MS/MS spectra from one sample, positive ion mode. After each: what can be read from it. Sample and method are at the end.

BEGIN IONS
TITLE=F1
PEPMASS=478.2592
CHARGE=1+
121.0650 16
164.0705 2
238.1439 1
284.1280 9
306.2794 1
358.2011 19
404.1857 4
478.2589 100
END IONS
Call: Tentative composition C29H36NO5+. Retention 5.9 min.
Peak assignments: 478.2589: C29H36NO5+ precursor; 404.1857: C25H26NO4+ (C4H10O lost); 358.2011: C21H28NO4+; 284.1280: C17H18NO3+; 238.1439: C13H20NO3+; 164.0705: C9H10NO2+; 121.0650: C8H9O+

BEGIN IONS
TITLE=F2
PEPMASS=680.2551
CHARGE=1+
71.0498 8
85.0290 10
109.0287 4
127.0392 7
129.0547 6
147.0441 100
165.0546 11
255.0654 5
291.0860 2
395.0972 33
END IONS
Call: C32H42NO15+; most likely C32H38O15 as [M+NH4]+. No structure assigned. Class: Cinnamic acids and derivatives. Retention 5.9 min.
Peak assignments: 395.0972: C18H19O10+; 255.0654: C15H11O4+; 165.0546: C9H9O3+; 147.0441: C9H7O2+; 129.0547: C6H9O3+; 127.0392: C6H7O3+; 109.0287: C6H5O2+; 85.0290: C4H5O2+; 71.0498: C4H7O+

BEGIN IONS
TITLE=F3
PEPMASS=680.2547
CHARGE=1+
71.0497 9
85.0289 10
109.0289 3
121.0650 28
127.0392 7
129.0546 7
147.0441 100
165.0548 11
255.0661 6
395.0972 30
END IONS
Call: C32H42NO15+; most likely C32H38O15 as [M+NH4]+. No structure assigned. Class: Cinnamic acids and derivatives. Retention 5.9 min.
Peak assignments: 395.0972: C18H19O10+; 255.0661: C15H11O4+; 165.0548: C9H9O3+; 147.0441: C9H7O2+; 129.0546: C6H9O3+; 127.0392: C6H7O3+; 121.0650: C8H9O+; 85.0289: C4H5O2+; 71.0497: C4H7O+

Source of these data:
Source: Osmanthus fragrans
Acquired on: Orbitrap Fusion
Study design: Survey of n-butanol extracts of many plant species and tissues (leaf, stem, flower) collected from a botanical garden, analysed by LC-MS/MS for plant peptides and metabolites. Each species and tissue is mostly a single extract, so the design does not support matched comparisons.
Setting: botanical garden, adult live plants
Material: leaf
Dataset: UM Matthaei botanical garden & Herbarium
